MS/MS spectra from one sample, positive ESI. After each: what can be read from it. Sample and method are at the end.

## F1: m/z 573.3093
msms = {229.1550: (100, "C11H21N2O3+"), 70.0652: (38, "C4H8N+"), 198.0873: (32, "C8H12N3O3+"), 230.1137: (26, "C9H16N3O4+"), 217.1339: (19, "C13H17N2O+"), 274.1555: (13, "C15H20N3O2+"), 230.1581: 13, 317.1861: (12, "C18H25N2O3+"), 317.1613: (12, "C16H21N4O3+"), 289.1914: (10, "C17H25N2O2+"), 337.2238: 8, 245.1281: (7, "C14H17N2O2+"), 215.1395: (7, "C10H19N2O3+"), 183.1496: (6, "C10H19N2O+"), 399.2029: (6, "C21H27N4O4+"), 199.0904: 5, 213.0873: (5, "C9H13N2O4+"), 155.0818: 4, 365.2179: 4, 252.1340: 4, 218.1373: 3, 345.1568: 3}
Annotation: Likely formula C28H40N6O7 ([M+H]+, ion C28H41N6O7+). It comes off at 1194 s.

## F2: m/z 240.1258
msms = {194.1172: (100, "C11H16NO2+"), 111.0439: (25, "C6H7O2+"), 138.0556: (23, "C7H8NO2+"), 240.1227: (13, "C12H18NO4+ precursor"), 121.0654: (12, "C8H9O+"), 195.1214: 11, 165.0910: (10, "C10H13O2+"), 119.0858: (10, "C9H11+"), 152.0707: (8, "C8H10NO2+"), 107.0496: (7, "C7H7O+"), 147.0801: (6, "C10H11O+"), 69.0699: (6, "C5H9+"), 83.0489: (5, "C5H7O+"), 221.0707: 5, 93.0696: (5, "C7H9+"), 238.1576: 5, 153.0910: 4, 150.1145: 4, 84.0800: 4, 109.0278: 3, 105.0707: 3, 72.0806: 3, 126.0552: 3}
Annotation: Composition C12H18NO4+; not identified further. Class: Carboxylic acids and derivatives. It comes off at 1208 s.

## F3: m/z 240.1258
msms = {194.1181: (100, "C11H16NO2+"), 138.0549: (24, "C7H8NO2+"), 240.1237: (19, "C12H18NO4+ precursor"), 111.0441: (15, "C6H7O2+"), 195.1209: 11, 152.0704: (11, "C8H10NO2+"), 119.0862: (8, "C9H11+"), 121.0652: (7, "C8H9O+"), 107.0494: (7, "C7H7O+"), 147.0804: (6, "C10H11O+"), 165.0910: (6, "C10H13O2+"), 91.0544: (5, "C7H7+"), 83.0494: (4, "C5H7O+"), 105.0698: 4, 67.0546: 3}
Annotation: Composition C12H18NO4+; not identified further. Class: Carboxylic acids and derivatives. It comes off at 1210 s.

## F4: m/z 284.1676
msms = {284.1648: (100, "C18H22NO2+ precursor"), 136.1121: (31, "C9H14N+"), 103.0543: (16, "C8H7+"), 131.0493: (13, "C9H7O+"), 107.0493: (12, "C7H7O+"), 137.1158: 3, 79.0540: (3, "C6H7+"), 236.2009: 2, 268.1695: 1, 104.0578: 1, 105.0698: 1, 121.0652: 1, 86.0961: 1, 193.1107: 1}
Annotation: Composition C18H22NO2+; not identified further. It comes off at 1215 s.

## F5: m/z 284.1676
msms = {284.1646: (100, "C18H22NO2+ precursor"), 136.1121: (31, "C9H14N+"), 103.0543: (15, "C8H7+"), 107.0492: (14, "C7H7O+"), 131.0493: (13, "C9H7O+"), 79.0540: (3, "C6H7+"), 137.1153: 3, 104.0574: 1, 193.1107: 1, 132.0525: 1, 108.0528: 1, 105.0698: 1, 121.0646: 1, 149.0598: 1}
Annotation: Composition C18H22NO2+; not identified further. It comes off at 1216 s.

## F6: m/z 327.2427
msms = {327.2392: (100, "C16H31N4O3+ precursor"), 268.1909: (78, "C15H26NO3+"), 310.2123: (46, "C16H28N3O3+"), 158.0927: (44, "C6H12N3O2+"), 175.1196: (41, "C6H15N4O2+"), 70.0650: (39, "C4H8N+"), 116.0702: (24, "C5H10NO2+"), 267.2068: (22, "C15H27N2O2+"), 112.0869: (19, "C5H10N3+"), 269.1939: 19, 115.0869: (14, "C5H11N2O+"), 224.2001: 10, 311.2167: 9, 135.1165: (8, "C10H15+"), 72.0807: (8, "C4H10N+"), 150.1281: 7, 93.0699: 7, 309.2287: (7, "C16H29N4O2+"), 114.1027: (6, "C5H12N3+"), 91.0539: 6, 264.2092: 5, 86.0962: 5, 113.0704: (5, "C5H9N2O+"), 175.0869: 5, 130.0982: (4, "C5H12N3O+"), 107.0861: 4, 159.0980: 4, 130.0645: 4, 283.1801: 4, 120.0805: 4, 257.1294: 4, 67.0541: 4, 176.1211: 3, 184.1316: 3, 60.0552: 3, 98.0605: 3}
Annotation: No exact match. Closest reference: FA 14:1 amide of arginine ([M+H]+ 383.3017), shifted by -56.0626 (-C4H8). So [M+H]+ of C16H30N4O3. Most simply C4H8 fewer (shorter chain), position undetermined. Treat the relationship as a lead only. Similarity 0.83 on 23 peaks. It comes off at 1216 s.

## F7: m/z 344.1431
msms = {344.1396: (100, "C21H18N3O2+ precursor"), 300.1497: (20, "C20H18N3+"), 316.1445: (12, "C20H18N3O+"), 298.1342: (7, "C20H16N3+"), 183.0918: (6, "C12H11N2+"), 91.0543: (4, "C7H7+"), 326.1299: (4, "C21H16N3O+"), 301.1526: 3, 253.0847: (3, "C14H11N3O2+•"), 317.1483: 3, 283.1229: (3, "C20H15N2+"), 230.1173: 2, 288.1490: (2, "C19H18N3+"), 70.0650: (2, "C4H8N+"), 299.1374: 1, 266.0923: (1, "C15H12N3O2+"), 184.0958: 1, 209.0947: 1, 327.1318: 1, 212.1430: 1, 181.0755: (1, "C12H9N2+"), 342.1711: 1, 86.0962: 1, 284.1273: 1, 248.0818: 1, 202.1079: 1}
Annotation: Likely formula C21H17N3O2 ([M+H]+, ion C21H18N3O2+). It comes off at 1218 s.

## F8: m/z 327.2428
msms = {327.2392: (100, "C16H31N4O3+ precursor"), 268.1913: (93, "C15H26NO3+"), 158.0928: (64, "C6H12N3O2+"), 70.0652: (48, "C4H8N+"), 310.2126: (47, "C16H28N3O3+"), 116.0708: (36, "C5H10NO2+"), 175.1193: (36, "C6H15N4O2+"), 283.1810: 22, 115.0864: (21, "C5H11N2O+"), 112.0869: (20, "C5H10N3+"), 269.1950: 19, 267.2079: (17, "C15H27N2O2+"), 175.0876: (16, "C10H11N2O+"), 224.2008: (13, "C14H26NO+"), 184.1332: (13, "C10H18NO2+"), 135.1168: (13, "C10H15+"), 196.1333: (12, "C11H18NO2+"), 311.2152: 11, 93.0703: (9, "C7H9+"), 107.0852: (9, "C8H11+"), 69.0703: (9, "C5H9+"), 86.0967: (8, "C5H12N+"), 150.1282: (8, "C10H16N+"), 234.1497: (8, "C14H20NO2+"), 158.0600: (8, "C10H8NO+"), 325.1889: 8, 72.0806: (8, "C4H10N+"), 130.0647: (6, "C9H8N+"), 176.1229: 6, 114.1018: (6, "C5H12N3+"), 257.1288: 6, 123.1174: (6, "C9H15+"), 285.1966: 6, 91.0555: 6, 67.0548: (6, "C5H7+"), 264.2072: (5, "C15H26N3O+")}
Annotation: Likely formula C16H30N4O3 ([M+H]+, ion C16H31N4O3+). Class: Carboxylic acids and derivatives. It comes off at 1218 s.

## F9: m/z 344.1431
msms = {344.1396: (100, "C21H18N3O2+ precursor"), 300.1496: (19, "C20H18N3+"), 316.1448: (12, "C20H18N3O+"), 183.0915: (7, "C12H11N2+"), 298.1339: (6, "C20H16N3+"), 301.1533: 5, 326.1292: (4, "C21H16N3O+"), 91.0543: (4, "C7H7+"), 283.1233: (4, "C20H15N2+"), 230.1182: 4, 253.0851: (3, "C14H11N3O2+•"), 317.1494: 2, 178.1589: 2, 288.1508: (1, "C19H18N3+"), 342.2053: 1, 299.1387: 1, 209.0949: 1, 266.0920: (1, "C15H12N3O2+"), 86.0967: 1, 248.0816: (1, "C15H10N3O+"), 273.1259: 1, 181.0764: (1, "C12H9N2+"), 327.1319: 1, 72.0806: 1, 284.1262: 1, 207.0785: 1, 184.0949: 1, 208.0880: 1, 254.0889: 1, 273.1667: 1}
Annotation: Likely formula C21H17N3O2 ([M+H]+, ion C21H18N3O2+). It comes off at 1219 s.

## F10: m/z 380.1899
msms = {232.1334: (100, "C14H18NO2+"), 380.1860: (57, "C23H26NO4+ precursor"), 233.1368: 16, 214.1231: (12, "C14H16NO+"), 103.0542: (9, "C8H7+"), 131.0493: (8, "C9H7O+"), 107.0494: (7, "C7H7O+"), 334.1808: 4}
Annotation: Best ion formula, uncertain: C23H26NO4+. It comes off at 1227 s.

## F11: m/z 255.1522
msms = {237.1388: (100, "C16H17N2+"), 182.0838: (22, "C12H10N2+•"), 238.1420: 18, 208.0997: 9, 181.0762: (8, "C12H9N2+"), 193.0758: 4, 255.1498: (3, "C16H19N2O+ precursor"), 183.0876: 3}
Annotation: Likely formula C16H18N2O ([M+H]+, ion C16H19N2O+). It comes off at 1227 s.

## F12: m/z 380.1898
msms = {232.1335: (100, "C14H18NO2+"), 380.1861: (57, "C23H26NO4+ precursor"), 233.1367: 16, 214.1227: (12, "C14H16NO+"), 131.0494: (11, "C9H7O+"), 103.0543: (9, "C8H7+"), 107.0493: (8, "C7H7O+"), 334.1806: (5, "C22H24NO2+")}
Annotation: Best ion formula, uncertain: C23H26NO4+. It comes off at 1228 s.

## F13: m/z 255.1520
msms = {237.1388: (100, "C16H17N2+"), 182.0839: (21, "C12H10N2+•"), 238.1425: 17, 208.0995: (11, "C14H12N2+•"), 181.0760: (7, "C12H9N2+")}
Annotation: Likely formula C16H18N2O ([M+H]+, ion C16H19N2O+). It comes off at 1229 s.

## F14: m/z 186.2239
msms = {186.2219: (100, "C12H28N+ precursor"), 130.1594: (35, "C8H20N+"), 74.0965: (14, "C4H12N+"), 81.0701: 5, 84.0444: 5, 131.1631: 3, 86.0965: (3, "C5H12N+"), 128.1440: (3, "C8H18N+"), 72.0810: (2, "C4H10N+"), 67.0538: 1}
Annotation: Composition C12H28N+; not identified further. Class: Organonitrogen compounds. It comes off at 1233 s.

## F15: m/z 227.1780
msms = {86.0964: (100, "C5H12N+"), 154.1594: (28, "C10H20N+"), 114.0917: (16, "C6H12NO+"), 69.0697: (9, "C5H9+"), 199.1809: (8, "C11H23N2O+"), 87.0999: 7, 227.1759: (5, "C12H23N2O2+ precursor"), 182.1544: (5, "C11H20NO+"), 155.1630: 4, 98.0967: 3}
Annotation: Composition C12H23N2O2+; not identified further. Class: Carboxylic acids and derivatives. It comes off at 1236 s.

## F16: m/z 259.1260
msms = {259.1235: (100, "C18H15N2+ precursor"), 181.0760: (14, "C12H9N2+"), 182.0803: 2, 91.0540: (1, "C7H7+"), 95.0489: 1, 231.1486: 1}
Annotation: Likely formula C18H14N2 ([M+H]+, ion C18H15N2+). It comes off at 1238 s.
Chance of each structure for C18H14N2 [M+H]+: 1-benzyl-9H-pyrido[3,4-b]indole, c1ccc(Cc2nccc3c2[nH]c2ccccc23)cc1, p=16%; Marinoquinoline C, c1ccc(Cc2nc3ccccc3c3cc[nH]c23)cc1, p=7%; none of these, p=77%

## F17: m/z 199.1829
msms = {86.0964: (100, "C5H12N+"), 70.0650: (55, "C4H8N+"), 72.0809: (50, "C4H10N+"), 197.0714: 26, 154.1584: (24, "C10H20N+"), 197.1297: 24, 98.0603: (20, "C5H8NO+"), 124.1120: (18, "C8H14N+"), 69.0699: (17, "C5H9+"), 114.9721: 17, 185.0704: 14, 124.9669: 13, 91.0535: (12, "C7H7+"), 176.9827: 10, 106.9928: 9, 55.9343: 9, 84.0811: (8, "C5H10N+"), 197.1164: 7, 169.1330: (7, "C9H17N2O+"), 88.0396: 7, 107.0855: (7, "C8H11+"), 158.9746: 6, 100.0768: (6, "C5H10NO+"), 71.0672: 6, 145.9396: 5, 197.1667: 5, 154.0736: 5, 99.1002: 5, 135.9451: 5, 89.9400: 5, 117.9353: 5, 93.0704: (5, "C7H9+"), 56.9657: 4, 118.0859: 4, 80.0498: (4, "C5H6N+"), 137.9876: 4}
Annotation: Composition C11H23N2O+; not identified further. May be an in-source fragment. It comes off at 1238 s.

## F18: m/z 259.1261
msms = {259.1234: (100, "C18H15N2+ precursor"), 181.0760: (16, "C12H9N2+"), 182.0802: 2, 91.0545: (1, "C7H7+")}
Annotation: Likely formula C18H14N2 ([M+H]+, ion C18H15N2+). It comes off at 1241 s.
Chance of each structure for C18H14N2 [M+H]+: 1-benzyl-9H-pyrido[3,4-b]indole, c1ccc(Cc2nccc3c2[nH]c2ccccc23)cc1, p=16%; Marinoquinoline C, c1ccc(Cc2nc3ccccc3c3cc[nH]c23)cc1, p=7%; none of these, p=77%

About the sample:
Acquired on: maXis
Preparation in this study: Cultures grown in DMBgly, KsB, MM9 or R4 media; extracts analysed by LC-MS/MS on a maXis qTOF.
Medium: MM9
Run type: medium control
Title: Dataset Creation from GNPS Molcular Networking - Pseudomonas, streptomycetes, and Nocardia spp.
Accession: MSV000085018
